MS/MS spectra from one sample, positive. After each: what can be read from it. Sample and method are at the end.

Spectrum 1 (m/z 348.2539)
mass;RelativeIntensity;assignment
187.9777;3;
217.1593;19;C15H21O+
218.1606;6;
233.1893;100;C16H25O+
234.1915;19;
235.2022;4;
What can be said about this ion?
The ion is C21H34NO3+. Confidence 0.95. It comes off at 293 s.

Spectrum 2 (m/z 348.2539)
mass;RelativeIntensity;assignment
114.0922;3;
116.0743;4;
121.1062;4;
131.0871;4;
133.0655;3;
136.9505;3;
161.1367;4;
164.9774;4;
171.1207;5;
172.9093;4;
175.1120;4;C12H15O+
187.1145;3;
199.0603;4;
201.1227;3;
203.2414;4;
217.1105;3;
217.1591;31;C15H21O+
218.1624;7;
223.8344;3;
233.0400;4;
233.1893;100;C16H25O+
234.1958;22;
235.2027;4;
263.0063;3;
266.0812;4;
279.9381;4;
Which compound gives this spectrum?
The ion is C21H34NO3+. Confidence 0.95. It comes off at 295 s.

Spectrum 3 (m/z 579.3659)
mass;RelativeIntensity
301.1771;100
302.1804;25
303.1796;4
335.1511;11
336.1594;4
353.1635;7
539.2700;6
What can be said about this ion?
The ion is C34H52NaO6+. Confidence 0.94. It comes off at 394 s.

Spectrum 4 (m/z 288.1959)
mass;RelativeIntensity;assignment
63.9860;5;
93.0586;6;
110.0144;6;
119.0782;6;
130.0643;6;C9H8N+
132.0430;6;C8H6NO+
134.0550;6;
142.0645;4;
144.0784;5;
146.0622;16;
147.0679;19;
160.0713;4;
160.1191;4;
161.0158;4;
162.0543;5;C9H8NO2+
172.8076;4;
174.0596;5;
175.0634;100;
176.0695;18;
177.1596;5;
184.0771;4;
186.0539;38;
187.0634;4;
188.0735;24;
189.0819;9;
190.0741;4;
198.0968;6;
202.0862;5;C12H12NO2+ (loss of C6H14)
203.0871;5;
214.0956;6;
215.0886;5;
216.1056;6;
244.1306;4;
285.8633;4;
286.1812;13;
288.1954;62;precursor
Which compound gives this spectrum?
The ion is C18H26NO2+. Class: Quinolines and derivatives. Confidence 0.99. It comes off at 631 s.

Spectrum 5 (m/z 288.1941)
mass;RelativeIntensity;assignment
93.0564;9;
121.0972;9;
124.0862;10;
132.0719;9;
133.0515;10;
143.0466;10;
146.0618;10;
147.0679;23;
148.0729;13;
149.0719;10;
158.0600;12;C10H8NO+
164.8825;8;
167.8156;6;
171.0085;8;
171.1151;15;C13H15+
172.0734;6;
173.1233;8;
174.0531;8;C10H8NO2+
175.0627;96;
175.0932;11;
176.0690;38;
177.0796;11;
186.0547;87;
187.0586;16;
188.0690;43;C11H10NO2+
189.0725;16;
200.0745;9;
215.1228;12;
243.1120;10;
244.1142;7;
246.1404;11;
252.2249;6;
258.1442;9;
260.1635;9;C16H22NO2+ (loss of C2H4)
286.1811;27;
288.1965;100;precursor
Best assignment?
The ion is C18H26NO2+. Class: Quinolines and derivatives. Confidence 1.00. It comes off at 724 s.

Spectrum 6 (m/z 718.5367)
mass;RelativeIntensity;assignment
52.0705;10;
84.0885;10;
95.0823;12;
97.0997;9;C7H13+
109.0990;10;
111.1156;10;C8H15+
123.1204;13;
125.1365;10;
145.1011;9;C11H13+
149.1301;9;
158.9631;16;
176.0706;9;C10H10NO2+
226.9496;57;
227.9511;11;
239.2320;21;
242.9294;17;
242.9944;9;
243.9358;23;
265.2523;19;C18H33O+
308.2906;11;
339.2879;9;C21H39O3+
341.2909;9;
362.9239;35;
379.9916;13;
382.7479;10;
388.8626;11;
521.9863;9;
577.5187;100;C37H69O4+
577.6284;9;
578.5223;61;C33H73NO4P+
579.5221;31;
579.5945;9;
624.8386;9;
663.4368;9;
687.0115;12;
718.5386;12;precursor
What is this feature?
Fragments are those of a phosphatidylethanolamine. Mass fits PE 34:1, C39H76NO8P, as [M+H]+. It comes off at 792 s.

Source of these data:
Species named by the depositors: Homo sapiens
Instrument: maXis
Preparation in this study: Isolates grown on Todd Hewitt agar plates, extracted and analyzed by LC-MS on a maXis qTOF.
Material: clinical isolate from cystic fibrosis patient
Medium: Todd Hewitt agar
Project: CF Strains Todd Hewitt Agar
